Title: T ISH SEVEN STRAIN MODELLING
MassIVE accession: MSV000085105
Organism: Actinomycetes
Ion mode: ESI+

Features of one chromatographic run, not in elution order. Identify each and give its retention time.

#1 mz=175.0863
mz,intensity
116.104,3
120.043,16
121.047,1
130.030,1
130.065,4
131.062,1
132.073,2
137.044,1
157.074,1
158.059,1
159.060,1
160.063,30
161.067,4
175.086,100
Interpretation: C10H11N2O+; most likely C10H10N2O as [M+H]+. No structure assigned. Observed at 2.4 min.
Possible structures for C10H10N2O [M+H]+ (probability): 2-ethyl-3H-quinazolin-4-one, CCc1nc2ccccc2c(=O)[nH]1 0.21; other 0.79
Annotated peaks: 175.086 = C10H11N2O+ (precursor); 130.065 = C9H8N+ (CH3NO lost); 120.043 = C7H6NO+ (C3H5N lost)

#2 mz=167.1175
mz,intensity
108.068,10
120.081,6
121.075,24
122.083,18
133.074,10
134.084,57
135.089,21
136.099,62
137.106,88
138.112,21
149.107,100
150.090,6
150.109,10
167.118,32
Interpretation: C9H15N2O+; most likely C9H14N2O as [M+H]+. No structure assigned. Observed at 2.5 min.
Possible structures for C9H14N2O [M+H]+ (probability): 2-(3,5,6-trimethylpyrazin-2-yl)ethanol, Cc1nc(C)c(CCO)nc1C 0.18; other 0.82
Annotated peaks: 167.118 = C9H15N2O+ (precursor); 149.107 = C9H13N2+ (H2O lost); 137.106 = C8H13N2+ (CH2O lost); 121.075 = C7H9N2+ (C2H6O lost); 120.081 = C8H10N+ (CH5NO lost)

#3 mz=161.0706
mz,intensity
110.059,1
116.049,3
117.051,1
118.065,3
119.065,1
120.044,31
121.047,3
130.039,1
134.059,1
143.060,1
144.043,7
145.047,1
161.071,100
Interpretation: Composition C9H9N2O+; not identified further. Observed at 1.1 min.
Annotated peaks: 161.071 = C9H9N2O+ (precursor); 144.043 = C9H6NO+ (NH3 lost); 120.044 = C7H6NO+ (C2H3N lost); 118.065 = C8H8N+ (HNCO lost); 116.049 = C8H6N+ (CH3NO lost)

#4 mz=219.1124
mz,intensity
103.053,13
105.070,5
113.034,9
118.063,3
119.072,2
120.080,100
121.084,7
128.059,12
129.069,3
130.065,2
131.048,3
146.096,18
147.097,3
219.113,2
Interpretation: C12H15N2O2+; most likely C12H14N2O2 as [M+H]+. No structure assigned. Likely class: Carboxylic acids and derivatives. Observed at 2.5 min.
Possible structures for C12H14N2O2 [M+H]+ (probability): Cyclo(L-Phe-Ala), CC1NC(=O)C(Cc2ccccc2)NC1=O 0.45; other 0.55
Annotated peaks: 219.113 = C12H15N2O2+ (precursor); 146.096 = C10H12N+ (C2H3NO2 lost); 120.080 = C8H10N+ (C4H5NO2 lost); 113.034 = C4H5N2O2+; 105.070 = C8H9+; 103.053 = C8H7+

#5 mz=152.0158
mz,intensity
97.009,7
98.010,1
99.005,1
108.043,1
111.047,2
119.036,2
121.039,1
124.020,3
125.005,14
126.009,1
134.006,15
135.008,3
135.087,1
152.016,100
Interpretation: C7H6NOS+; most likely C7H5NOS as [M+H]+. No structure assigned. Observed at 2.4 min.
Annotated peaks: 152.016 = C7H6NOS+ (precursor); 134.006 = C7H4NS+ (H2O lost); 125.005 = C6H5OS+ (HCN lost); 124.020 = C6H6NS+ (CO lost); 108.043 = C6H6NO+ (CS lost); 97.009 = C5H5S+ (C2HNO lost)

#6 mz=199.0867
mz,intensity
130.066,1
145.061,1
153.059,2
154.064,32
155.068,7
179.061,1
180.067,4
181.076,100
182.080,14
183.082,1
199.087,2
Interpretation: C12H11N2O+; most likely C12H10N2O as [M+H]+. No structure assigned. Observed at 2.6 min.
Possible structures for C12H10N2O [M+H]+ (probability): OCc1nccc2c1[nH]c1ccccc12 0.19; 9H-pyrido[3,4-b]indol-3-ylmethanol, OCc1cc2c(cn1)[nH]c1ccccc12 0.12; other 0.69
Annotated peaks: 199.087 = C12H11N2O+ (precursor); 181.076 = C12H9N2+ (H2O lost); 154.064 = C11H8N+ (CH3NO lost)

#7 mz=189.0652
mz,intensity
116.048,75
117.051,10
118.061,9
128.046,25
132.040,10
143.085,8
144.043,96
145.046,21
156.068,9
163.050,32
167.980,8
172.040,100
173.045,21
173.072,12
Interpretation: C10H9N2O2+; most likely C10H8N2O2 as [M+H]+. No structure assigned. Observed at 2.5 min.
Annotated peaks: 172.040 = C10H6NO2+ (NH3 lost); 163.050 = C8H7N2O2+ (C2H2 lost); 144.043 = C9H6NO+ (CH3NO lost); 116.048 = C8H6N+ (C2H3NO2 lost)

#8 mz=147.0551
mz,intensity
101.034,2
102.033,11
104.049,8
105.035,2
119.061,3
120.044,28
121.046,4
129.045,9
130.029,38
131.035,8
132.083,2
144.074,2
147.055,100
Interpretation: C8H7N2O+; most likely C8H6N2O as [M+H]+. No structure assigned. Observed at 1.5 min.
Possible structures for C8H6N2O [M+H]+ (probability): 4-quinazolinol, Oc1ncnc2ccccc12 0.12; 2H-phthalazin-1-one, O=c1[nH]ncc2ccccc12 0.04; other 0.84
Annotated peaks: 147.055 = C8H7N2O+ (precursor); 129.045 = C8H5N2+ (H2O lost); 120.044 = C7H6NO+ (HCN lost); 119.061 = C7H7N2+ (CO lost); 104.049 = C7H6N+ (HNCO lost); 102.033 = C7H4N+ (CH3NO lost)

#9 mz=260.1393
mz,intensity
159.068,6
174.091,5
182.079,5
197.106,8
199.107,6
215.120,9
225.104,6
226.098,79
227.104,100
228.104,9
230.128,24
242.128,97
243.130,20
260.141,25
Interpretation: C14H18N3O2+; most likely C14H17N3O2 as [M+H]+. No structure assigned. Observed at 1.8 min.
Annotated peaks: 260.141 = C14H18N3O2+ (precursor); 242.128 = C14H16N3O+ (H2O lost); 230.128 = C13H16N3O+ (CH2O lost); 226.098 = C13H12N3O+ (CH6O lost); 197.106 = C13H13N2+ (CH5NO2 lost); 174.091 = C11H12NO+ (C3H6N2O lost)

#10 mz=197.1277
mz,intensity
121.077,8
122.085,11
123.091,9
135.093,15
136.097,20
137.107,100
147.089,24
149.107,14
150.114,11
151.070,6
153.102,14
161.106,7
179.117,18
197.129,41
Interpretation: Composition C10H17N2O2+; not identified further. Observed at 2.2 min.
Annotated peaks: 197.129 = C10H17N2O2+ (precursor); 179.117 = C10H15N2O+ (H2O lost); 161.106 = C10H13N2+ (2 H2O lost); 153.102 = C8H13N2O+ (C2H4O lost); 149.107 = C9H13N2+ (CH4O2 lost); 137.107 = C8H13N2+ (C2H4O2 lost); 123.091 = C7H11N2+ (C3H6O2 lost)

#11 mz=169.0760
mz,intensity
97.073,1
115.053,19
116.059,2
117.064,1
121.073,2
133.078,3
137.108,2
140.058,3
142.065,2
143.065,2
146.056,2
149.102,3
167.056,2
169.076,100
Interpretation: C11H9N2+; most likely C11H8N2 as [M+H]+. No structure assigned. Observed at 2.6 min.
Possible structures for C11H8N2 [M+H]+ (probability): Norharman, c1ccc2c(c1)[nH]c1cnccc12 0.10; Carboline, c1ccc2c(c1)[nH]c1ncccc12 0.08; other 0.82
Annotated peaks: 169.076 = C11H9N2+ (precursor); 142.065 = C10H8N+ (HCN lost); 115.053 = C9H7+ (C2H2N2 lost)

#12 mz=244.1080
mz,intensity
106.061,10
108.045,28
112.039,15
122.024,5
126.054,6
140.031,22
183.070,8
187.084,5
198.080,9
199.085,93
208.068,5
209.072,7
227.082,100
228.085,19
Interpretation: Composition C13H14N3O2+; not identified further. Observed at 1.6 min.
Annotated peaks: 227.082 = C13H11N2O2+ (NH3 lost); 209.072 = C13H9N2O+ (H2O + NH3 lost); 199.085 = C12H11N2O+ (CH3NO lost); 126.054 = C6H8NO2+; 122.024 = C6H4NO2+; 112.039 = C5H6NO2+; 108.045 = C6H6NO+
